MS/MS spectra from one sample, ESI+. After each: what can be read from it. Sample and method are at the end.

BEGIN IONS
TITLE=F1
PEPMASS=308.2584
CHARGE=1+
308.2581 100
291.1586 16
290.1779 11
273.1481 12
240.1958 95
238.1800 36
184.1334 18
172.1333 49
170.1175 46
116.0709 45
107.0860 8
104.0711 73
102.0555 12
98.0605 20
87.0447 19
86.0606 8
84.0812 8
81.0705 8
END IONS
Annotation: Ion formula C19H34NO2+; adduct and structure open. It comes off at 415 s.
Fragment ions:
81.0705 C6H9+
84.0812 C5H10N+
86.0606 C4H8NO+
87.0447 C4H7O2+
98.0605 C5H8NO+
102.0555 C4H8NO2+
104.0711 C4H10NO2+
107.0860 C8H11+
116.0709 C5H10NO2+
170.1175 C9H16NO2+
172.1333 C9H18NO2+
184.1334 C10H18NO2+
238.1800 C14H24NO2+
240.1958 C14H26NO2+
308.2581 C19H34NO2+ (precursor)

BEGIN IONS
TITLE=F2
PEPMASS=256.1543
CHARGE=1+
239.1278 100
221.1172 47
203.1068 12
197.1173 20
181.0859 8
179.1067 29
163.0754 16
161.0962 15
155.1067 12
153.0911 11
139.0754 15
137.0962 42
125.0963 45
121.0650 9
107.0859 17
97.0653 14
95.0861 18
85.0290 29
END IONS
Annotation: Ion formula C13H22NO4+; adduct and structure open. It comes off at 367 s.
Fragment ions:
85.0290 C4H5O2+
95.0861 C7H11+
97.0653 C6H9O+
107.0859 C8H11+
121.0650 C8H9O+
125.0963 C8H13O+
137.0962 C9H13O+
139.0754 C8H11O2+
153.0911 C9H13O2+
155.1067 C9H15O2+
161.0962 C11H13O+
163.0754 C10H11O2+
179.1067 C11H15O2+
181.0859 C10H13O3+
197.1173 C11H17O3+
203.1068 C13H15O2+
221.1172 C13H17O3+
239.1278 C13H19O4+

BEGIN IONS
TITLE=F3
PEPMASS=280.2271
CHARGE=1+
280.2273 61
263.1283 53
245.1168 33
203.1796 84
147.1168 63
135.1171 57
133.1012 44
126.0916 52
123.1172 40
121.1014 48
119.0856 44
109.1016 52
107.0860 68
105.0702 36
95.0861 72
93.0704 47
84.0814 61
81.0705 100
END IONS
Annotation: Ion formula C17H30NO2+; adduct and structure open. Class: Prenol lipids. It comes off at 428 s.
Fragment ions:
81.0705 C6H9+
84.0814 C5H10N+
93.0704 C7H9+
95.0861 C7H11+
105.0702 C8H9+
107.0860 C8H11+
109.1016 C8H13+
119.0856 C9H11+
123.1172 C9H15+
126.0916 C7H12NO+
135.1171 C10H15+
147.1168 C11H15+
203.1796 C15H23+
280.2273 C17H30NO2+ (precursor)

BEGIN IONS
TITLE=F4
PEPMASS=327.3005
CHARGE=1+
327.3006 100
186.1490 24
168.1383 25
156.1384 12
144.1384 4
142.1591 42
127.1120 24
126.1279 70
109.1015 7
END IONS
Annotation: Ion C19H39N2O2+, likely [M+H]+ of C19H38N2O2; structure open. It comes off at 457 s.
Fragment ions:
109.1015 C8H13+
126.1279 C8H16N+
127.1120 C8H15O+
142.1591 C9H20N+
144.1384 C8H18NO+
156.1384 C9H18NO+
168.1383 C10H18NO+
186.1490 C10H20NO2+
327.3006 C19H39N2O2+ (precursor)

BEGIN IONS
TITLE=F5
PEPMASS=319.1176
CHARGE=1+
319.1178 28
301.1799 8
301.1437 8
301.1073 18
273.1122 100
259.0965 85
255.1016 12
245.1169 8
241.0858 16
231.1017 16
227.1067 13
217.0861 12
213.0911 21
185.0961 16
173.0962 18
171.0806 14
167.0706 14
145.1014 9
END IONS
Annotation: Ion C17H19O6+, likely [M+H]+ of C17H18O6; structure open. It comes off at 476 s.
Fragment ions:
167.0706 C9H11O3+
171.0806 C12H11O+
173.0962 C12H13O+
185.0961 C13H13O+
213.0911 C14H13O2+
217.0861 C13H13O3+
227.1067 C15H15O2+
231.1017 C14H15O3+
241.0858 C15H13O3+
255.1016 C16H15O3+
259.0965 C15H15O4+
273.1122 C16H17O4+
301.1073 C17H17O5+
319.1178 C17H19O6+ (precursor)

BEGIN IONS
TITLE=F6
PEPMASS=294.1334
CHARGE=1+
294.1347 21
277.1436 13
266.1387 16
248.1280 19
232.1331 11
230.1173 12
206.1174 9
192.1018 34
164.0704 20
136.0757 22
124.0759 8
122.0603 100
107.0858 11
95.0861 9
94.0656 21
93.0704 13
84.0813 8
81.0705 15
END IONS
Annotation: Ion formula C15H20NO5+; adduct and structure open. It comes off at 393 s.
Fragment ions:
81.0705 C6H9+
84.0813 C5H10N+
93.0704 C7H9+
94.0656 C6H8N+
95.0861 C7H11+
107.0858 C8H11+
122.0603 C7H8NO+
124.0759 C7H10NO+
136.0757 C8H10NO+
164.0704 C9H10NO2+
192.1018 C11H14NO2+
206.1174 C12H16NO2+
232.1331 C14H18NO2+
248.1280 C14H18NO3+
266.1387 C14H20NO4+
294.1347 C15H20NO5+ (precursor)

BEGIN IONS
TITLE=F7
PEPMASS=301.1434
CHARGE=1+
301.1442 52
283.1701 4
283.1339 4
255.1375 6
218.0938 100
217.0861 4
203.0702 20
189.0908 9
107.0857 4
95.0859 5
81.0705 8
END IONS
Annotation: Ion formula C18H21O4+; adduct and structure open. It comes off at 450 s.
Fragment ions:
81.0705 C6H9+
95.0859 C7H11+
107.0857 C8H11+
189.0908 C12H13O2+
203.0702 C12H11O3+
217.0861 C13H13O3+
218.0938 C13H14O3+•
283.1339 C18H19O3+
301.1442 C18H21O4+ (precursor)

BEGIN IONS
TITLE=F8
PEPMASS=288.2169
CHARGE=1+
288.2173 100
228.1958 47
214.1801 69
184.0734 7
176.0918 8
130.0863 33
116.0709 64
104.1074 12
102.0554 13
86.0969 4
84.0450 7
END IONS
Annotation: Ion formula C15H30NO4+; adduct and structure open. It comes off at 357 s.
Fragment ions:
84.0450 C4H6NO+
86.0969 C5H12N+
102.0554 C4H8NO2+
104.1074 C5H14NO+
116.0709 C5H10NO2+
130.0863 C6H12NO2+
176.0918 C7H14NO4+
214.1801 C12H24NO2+
228.1958 C13H26NO2+
288.2173 C15H30NO4+ (precursor)

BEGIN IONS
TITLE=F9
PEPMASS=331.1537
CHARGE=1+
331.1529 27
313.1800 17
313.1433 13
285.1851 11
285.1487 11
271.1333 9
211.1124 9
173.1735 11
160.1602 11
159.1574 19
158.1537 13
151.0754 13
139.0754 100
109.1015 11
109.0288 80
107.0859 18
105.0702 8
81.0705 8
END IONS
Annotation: Ion formula C19H23O5+; adduct and structure open. It comes off at 447 s.
Fragment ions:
81.0705 C6H9+
105.0702 C8H9+
107.0859 C8H11+
109.0288 C6H5O2+
109.1015 C8H13+
139.0754 C8H11O2+
151.0754 C9H11O2+
211.1124 C15H15O+
271.1333 C17H19O3+
285.1487 C18H21O3+
331.1529 C19H23O5+ (precursor)

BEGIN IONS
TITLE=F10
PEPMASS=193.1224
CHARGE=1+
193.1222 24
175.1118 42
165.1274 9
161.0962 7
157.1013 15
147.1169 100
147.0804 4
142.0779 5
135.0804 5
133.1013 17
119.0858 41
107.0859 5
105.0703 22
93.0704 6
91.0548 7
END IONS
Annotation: Ion formula C12H17O2+; adduct and structure open. It comes off at 380 s.
Fragment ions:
91.0548 C7H7+
93.0704 C7H9+
105.0703 C8H9+
107.0859 C8H11+
119.0858 C9H11+
135.0804 C9H11O+
147.0804 C10H11O+
147.1169 C11H15+
157.1013 C12H13+
161.0962 C11H13O+
165.1274 C11H17O+
175.1118 C12H15O+
193.1222 C12H17O2+ (precursor)

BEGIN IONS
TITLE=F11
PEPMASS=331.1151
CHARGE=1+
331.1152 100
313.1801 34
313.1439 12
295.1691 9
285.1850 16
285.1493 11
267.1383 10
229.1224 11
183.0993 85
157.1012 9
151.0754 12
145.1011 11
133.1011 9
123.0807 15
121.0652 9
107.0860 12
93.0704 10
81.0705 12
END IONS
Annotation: Ion C16H20NaO6+, likely [M+Na]+ of C16H20O6; structure open. It comes off at 455 s.
Fragment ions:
81.0705 C6H9+
93.0704 C7H9+
107.0860 C8H11+
121.0652 C8H9O+
123.0807 C8H11O+
151.0754 C9H11O2+
157.1012 C12H13+
183.0993 C8H16NaO3+
229.1224 C15H17O2+
331.1152 C16H20NaO6+ (precursor)

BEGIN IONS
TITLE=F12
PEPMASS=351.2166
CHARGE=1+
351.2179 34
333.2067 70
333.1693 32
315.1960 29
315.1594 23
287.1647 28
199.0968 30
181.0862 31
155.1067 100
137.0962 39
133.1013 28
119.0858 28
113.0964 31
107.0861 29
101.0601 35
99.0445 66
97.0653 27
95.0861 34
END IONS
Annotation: Ion formula C20H31O5+; adduct and structure open. It comes off at 430 s.
Fragment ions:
95.0861 C7H11+
97.0653 C6H9O+
99.0445 C5H7O2+
101.0601 C5H9O2+
107.0861 C8H11+
113.0964 C7H13O+
119.0858 C9H11+
137.0962 C9H13O+
155.1067 C9H15O2+
181.0862 C10H13O3+
199.0968 C10H15O4+
287.1647 C18H23O3+
315.1960 C20H27O3+
333.2067 C20H29O4+
351.2179 C20H31O5+ (precursor)

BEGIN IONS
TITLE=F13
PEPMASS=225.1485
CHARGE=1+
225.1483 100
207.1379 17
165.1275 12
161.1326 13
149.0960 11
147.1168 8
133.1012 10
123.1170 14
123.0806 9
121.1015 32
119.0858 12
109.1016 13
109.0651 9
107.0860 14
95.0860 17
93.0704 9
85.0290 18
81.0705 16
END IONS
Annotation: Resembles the [M+H]+ spectrum of Walleminone (C=C1CC(O)C(O)C(C)C(=O)CC2C1CC2(C)C, m/z 253.1798); the precursor differs by -C2H4. So [M+H]+ of C13H20O3. The formula is firmer than the structure. It comes off at 466 s.
Fragment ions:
81.0705 C6H9+
85.0290 C4H5O2+
93.0704 C7H9+
95.0860 C7H11+
107.0860 C8H11+
109.0651 C7H9O+
109.1016 C8H13+
119.0858 C9H11+
123.0806 C8H11O+
123.1170 C9H15+
147.1168 C11H15+
149.0960 C10H13O+
161.1326 C12H17+
207.1379 C13H19O2+
225.1483 C13H21O3+ (precursor)

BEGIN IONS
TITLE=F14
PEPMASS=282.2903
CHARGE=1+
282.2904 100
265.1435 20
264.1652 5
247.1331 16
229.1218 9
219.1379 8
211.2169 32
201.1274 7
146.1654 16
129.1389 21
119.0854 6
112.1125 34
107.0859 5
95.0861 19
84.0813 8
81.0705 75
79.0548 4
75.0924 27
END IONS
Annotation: Ion C17H36N3+, likely [M+H]+ of C17H35N3; structure open. It comes off at 422 s.
Fragment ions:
75.0924 C3H11N2+
79.0548 C6H7+
81.0705 C6H9+
84.0813 C5H10N+
95.0861 C7H11+
107.0859 C8H11+
112.1125 C7H14N+
119.0854 C9H11+
129.1389 C7H17N2+
146.1654 C7H20N3+
211.2169 C13H27N2+
282.2904 C17H36N3+ (precursor)
Ranked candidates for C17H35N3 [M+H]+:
CC(C)=CCCC(C)=CCNCCCNCCCCN (in silico): 8%
CC(C)=CCCC(C)=CCNCCCCNCCCN (in silico): 6%
none of these: 86%

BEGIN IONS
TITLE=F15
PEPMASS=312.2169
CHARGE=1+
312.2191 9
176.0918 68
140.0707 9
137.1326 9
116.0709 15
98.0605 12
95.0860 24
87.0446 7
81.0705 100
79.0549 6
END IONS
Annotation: Ion C17H30NO4+, likely [M+H]+ of C17H29NO4; structure open. It comes off at 365 s.
Fragment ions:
79.0549 C6H7+
81.0705 C6H9+
87.0446 C4H7O2+
95.0860 C7H11+
98.0605 C5H8NO+
116.0709 C5H10NO2+
137.1326 C10H17+
140.0707 C7H10NO2+
176.0918 C7H14NO4+
312.2191 C17H30NO4+ (precursor)

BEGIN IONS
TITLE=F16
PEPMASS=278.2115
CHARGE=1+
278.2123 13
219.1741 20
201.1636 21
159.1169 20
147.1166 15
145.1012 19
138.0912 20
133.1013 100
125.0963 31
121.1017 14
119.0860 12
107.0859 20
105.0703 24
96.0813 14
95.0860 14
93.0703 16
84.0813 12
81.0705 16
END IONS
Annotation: Ion formula C17H28NO2+; adduct and structure open. It comes off at 418 s.
Fragment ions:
81.0705 C6H9+
84.0813 C5H10N+
93.0703 C7H9+
95.0860 C7H11+
96.0813 C6H10N+
105.0703 C8H9+
107.0859 C8H11+
119.0860 C9H11+
125.0963 C8H13O+
138.0912 C8H12NO+
147.1166 C11H15+
159.1169 C12H15+
201.1636 C15H21+
219.1741 C15H23O+
278.2123 C17H28NO2+ (precursor)

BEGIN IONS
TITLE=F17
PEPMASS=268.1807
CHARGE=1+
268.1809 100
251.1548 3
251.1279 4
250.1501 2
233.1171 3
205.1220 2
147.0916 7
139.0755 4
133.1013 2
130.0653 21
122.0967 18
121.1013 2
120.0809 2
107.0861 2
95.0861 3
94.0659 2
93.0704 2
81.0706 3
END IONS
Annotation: Ion C17H22N3+, likely [M+H]+ of C17H21N3; structure open. Class: Benzene and substituted derivatives. It comes off at 394 s.
Fragment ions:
81.0706 C6H9+
93.0704 C7H9+
94.0659 C6H8N+
95.0861 C7H11+
107.0861 C8H11+
120.0809 C8H10N+
122.0967 C8H12N+
130.0653 C9H8N+
147.0916 C9H11N2+
251.1548 C17H19N2+
268.1809 C17H22N3+ (precursor)
Ranked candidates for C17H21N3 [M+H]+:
1,2-bis(2-ethylphenyl)guanidine, CCc1ccccc1N=C(N)Nc1ccccc1CC: 10%
none of these: 90%

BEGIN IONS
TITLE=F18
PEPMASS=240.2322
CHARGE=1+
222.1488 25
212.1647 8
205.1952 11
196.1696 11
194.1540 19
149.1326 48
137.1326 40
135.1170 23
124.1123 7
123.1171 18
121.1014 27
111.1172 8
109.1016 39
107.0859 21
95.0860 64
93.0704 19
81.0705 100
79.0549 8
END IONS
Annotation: Ion C15H30NO+, likely [M+NH4]+ of C15H26O; structure open. It comes off at 373 s.
Fragment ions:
79.0549 C6H7+
81.0705 C6H9+
93.0704 C7H9+
95.0860 C7H11+
107.0859 C8H11+
109.1016 C8H13+
111.1172 C8H15+
123.1171 C9H15+
137.1326 C10H17+
196.1696 C12H22NO+
205.1952 C15H25+

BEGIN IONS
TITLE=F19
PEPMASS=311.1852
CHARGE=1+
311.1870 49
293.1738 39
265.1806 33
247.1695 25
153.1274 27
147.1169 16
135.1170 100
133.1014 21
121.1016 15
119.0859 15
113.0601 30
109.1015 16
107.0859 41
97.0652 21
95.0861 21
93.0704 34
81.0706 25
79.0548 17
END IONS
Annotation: Ion formula C17H27O5+; adduct and structure open. It comes off at 440 s.
Fragment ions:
79.0548 C6H7+
81.0706 C6H9+
93.0704 C7H9+
95.0861 C7H11+
97.0652 C6H9O+
107.0859 C8H11+
109.1015 C8H13+
113.0601 C6H9O2+
119.0859 C9H11+
135.1170 C10H15+
147.1169 C11H15+
153.1274 C10H17O+
247.1695 C16H23O2+
265.1806 C16H25O3+
311.1870 C17H27O5+ (precursor)

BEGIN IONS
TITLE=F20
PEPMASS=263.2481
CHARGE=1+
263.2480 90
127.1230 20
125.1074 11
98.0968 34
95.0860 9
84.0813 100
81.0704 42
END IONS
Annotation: Ion formula C17H31N2+; adduct and structure open. It comes off at 392 s.
Fragment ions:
81.0704 C6H9+
84.0813 C5H10N+
95.0860 C7H11+
98.0968 C6H12N+
125.1074 C7H13N2+
127.1230 C7H15N2+
263.2480 C17H31N2+ (precursor)

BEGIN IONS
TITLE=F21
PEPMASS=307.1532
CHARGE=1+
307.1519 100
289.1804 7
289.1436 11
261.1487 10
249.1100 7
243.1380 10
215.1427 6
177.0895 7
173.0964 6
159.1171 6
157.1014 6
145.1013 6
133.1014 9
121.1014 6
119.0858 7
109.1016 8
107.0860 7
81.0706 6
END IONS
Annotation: Level 3: related to the [M+H-H2O]+ ion of artemisinin, CC1CCC2C(C)C(=O)OC3OC4(C)CCC1C32OO4, with +C2H2O (+42.0106 Da). That gives C17H23O5+. Treat the relationship as a lead only. It comes off at 378 s.
Fragment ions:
81.0706 C6H9+
107.0860 C8H11+
119.0858 C9H11+
159.1171 C12H15+
173.0964 C12H13O+
243.1380 C16H19O2+
261.1487 C16H21O3+
289.1436 C17H21O4+
307.1519 C17H23O5+ (precursor)

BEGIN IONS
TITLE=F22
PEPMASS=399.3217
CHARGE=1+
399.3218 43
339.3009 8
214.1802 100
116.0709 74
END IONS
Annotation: Ion formula probably C22H43N2O4+. It comes off at 456 s.
Fragment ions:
116.0709 C5H10NO2+
214.1802 C12H24NO2+
339.3009 C20H39N2O2+
399.3218 C22H43N2O4+ (precursor)

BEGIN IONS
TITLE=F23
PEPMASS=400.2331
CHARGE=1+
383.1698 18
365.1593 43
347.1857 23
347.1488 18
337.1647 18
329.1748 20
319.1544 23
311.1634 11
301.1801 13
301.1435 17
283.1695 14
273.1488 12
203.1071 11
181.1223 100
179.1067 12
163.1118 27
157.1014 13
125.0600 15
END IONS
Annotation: Ion C20H34NO7+, likely [M+NH4]+ of C20H30O7; structure open. It comes off at 390 s.
Fragment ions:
125.0600 C7H9O2+
157.1014 C12H13+
163.1118 C11H15O+
179.1067 C11H15O2+
181.1223 C11H17O2+
203.1071 C13H15O2+
273.1488 C17H21O3+
283.1695 C19H23O2+
301.1435 C18H21O4+
301.1801 C19H25O3+
319.1544 C18H23O5+
329.1748 C20H25O4+
337.1647 C18H25O6+
347.1857 C20H27O5+

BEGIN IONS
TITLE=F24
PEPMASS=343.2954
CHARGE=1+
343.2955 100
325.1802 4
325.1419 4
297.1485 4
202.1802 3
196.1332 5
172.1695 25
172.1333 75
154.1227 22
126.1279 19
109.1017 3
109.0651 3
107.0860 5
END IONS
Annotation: Ion formula C19H39N2O3+; adduct and structure open. It comes off at 446 s.
Fragment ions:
107.0860 C8H11+
109.0651 C7H9O+
109.1017 C8H13+
126.1279 C8H16N+
154.1227 C9H16NO+
172.1333 C9H18NO2+
172.1695 C10H22NO+
202.1802 C11H24NO2+
343.2955 C19H39N2O3+ (precursor)

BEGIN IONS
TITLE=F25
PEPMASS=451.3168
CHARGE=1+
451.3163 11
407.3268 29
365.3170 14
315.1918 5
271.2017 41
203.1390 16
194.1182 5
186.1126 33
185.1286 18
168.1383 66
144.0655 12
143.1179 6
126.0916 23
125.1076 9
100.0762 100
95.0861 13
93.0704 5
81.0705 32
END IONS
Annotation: Ion C25H43N2O5+, likely [M+H]+ of C25H42N2O5; structure open. It comes off at 461 s.
Fragment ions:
81.0705 C6H9+
93.0704 C7H9+
95.0861 C7H11+
100.0762 C5H10NO+
125.1076 C7H13N2+
126.0916 C7H12NO+
143.1179 C7H15N2O+
144.0655 C6H10NO3+
168.1383 C10H18NO+
185.1286 C9H17N2O2+
186.1126 C9H16NO3+
194.1182 C11H16NO2+
203.1390 C9H19N2O3+
271.2017 C14H27N2O3+
315.1918 C15H27N2O5+
365.3170 C22H41N2O2+
451.3163 C25H43N2O5+ (precursor)

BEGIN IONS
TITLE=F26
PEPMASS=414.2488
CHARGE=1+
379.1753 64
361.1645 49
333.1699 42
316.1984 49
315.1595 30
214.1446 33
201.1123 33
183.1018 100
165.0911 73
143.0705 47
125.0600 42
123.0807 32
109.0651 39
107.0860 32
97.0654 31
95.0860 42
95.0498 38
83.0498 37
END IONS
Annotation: Ion formula C21H36NO7+; adduct and structure open. It comes off at 417 s.
Fragment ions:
83.0498 C5H7O+
95.0498 C6H7O+
95.0860 C7H11+
97.0654 C6H9O+
107.0860 C8H11+
109.0651 C7H9O+
123.0807 C8H11O+
125.0600 C7H9O2+
143.0705 C7H11O3+
165.0911 C10H13O2+
183.1018 C10H15O3+
201.1123 C10H17O4+
214.1446 C11H20NO3+
315.1595 C19H23O4+
333.1699 C19H25O5+

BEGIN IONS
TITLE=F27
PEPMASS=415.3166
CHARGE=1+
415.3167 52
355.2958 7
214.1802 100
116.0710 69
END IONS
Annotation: Ion C22H43N2O5+, likely [M+H]+ of C22H42N2O5; structure open. It comes off at 427 s.
Fragment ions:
116.0710 C5H10NO2+
214.1802 C12H24NO2+
355.2958 C20H39N2O3+
415.3167 C22H43N2O5+ (precursor)

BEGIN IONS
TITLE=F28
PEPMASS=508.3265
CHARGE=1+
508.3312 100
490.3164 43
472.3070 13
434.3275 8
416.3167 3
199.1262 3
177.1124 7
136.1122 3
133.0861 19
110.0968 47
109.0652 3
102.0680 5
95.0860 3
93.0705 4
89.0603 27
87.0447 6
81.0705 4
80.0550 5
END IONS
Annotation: Ion formula C28H46NO7+; adduct and structure open. It comes off at 376 s.
Fragment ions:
81.0705 C6H9+
87.0447 C4H7O2+
93.0705 C7H9+
95.0860 C7H11+
109.0652 C7H9O+
110.0968 C7H12N+
136.1122 C9H14N+
416.3167 C26H42NO3+
434.3275 C26H44NO4+
472.3070 C28H42NO5+
490.3164 C28H44NO6+
508.3312 C28H46NO7+ (precursor)

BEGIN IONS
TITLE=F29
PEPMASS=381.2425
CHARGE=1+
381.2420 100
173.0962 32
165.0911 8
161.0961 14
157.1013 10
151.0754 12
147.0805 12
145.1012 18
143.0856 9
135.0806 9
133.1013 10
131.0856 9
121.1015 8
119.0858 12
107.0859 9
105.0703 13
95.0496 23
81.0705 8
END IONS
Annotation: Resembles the [M+H]+ spectrum of Gestodene (C#CC1(O)C=CC2C3CCC4=CC(=O)CCC4C3CCC21CC, m/z 311.2006); the precursor differs by +C4H6O. Ion C25H33O3+, neutral C25H32O3. The formula is firmer than the structure. It comes off at 455 s.
Fragment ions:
81.0705 C6H9+
105.0703 C8H9+
107.0859 C8H11+
119.0858 C9H11+
131.0856 C10H11+
135.0806 C9H11O+
143.0856 C11H11+
147.0805 C10H11O+
151.0754 C9H11O2+
157.1013 C12H13+
161.0961 C11H13O+
173.0962 C12H13O+
381.2420 C25H33O3+ (precursor)

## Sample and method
Source given for the study: environmental samples
MS platform: Q Exactive
Preparation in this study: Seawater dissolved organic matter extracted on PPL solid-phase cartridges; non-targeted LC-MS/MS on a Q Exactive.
Sample metadata: setting: California Current Ecosystem, summer 2019; extract: PPL solid-phase extraction; material: seawater dissolved organic matter, PPL extract
Project: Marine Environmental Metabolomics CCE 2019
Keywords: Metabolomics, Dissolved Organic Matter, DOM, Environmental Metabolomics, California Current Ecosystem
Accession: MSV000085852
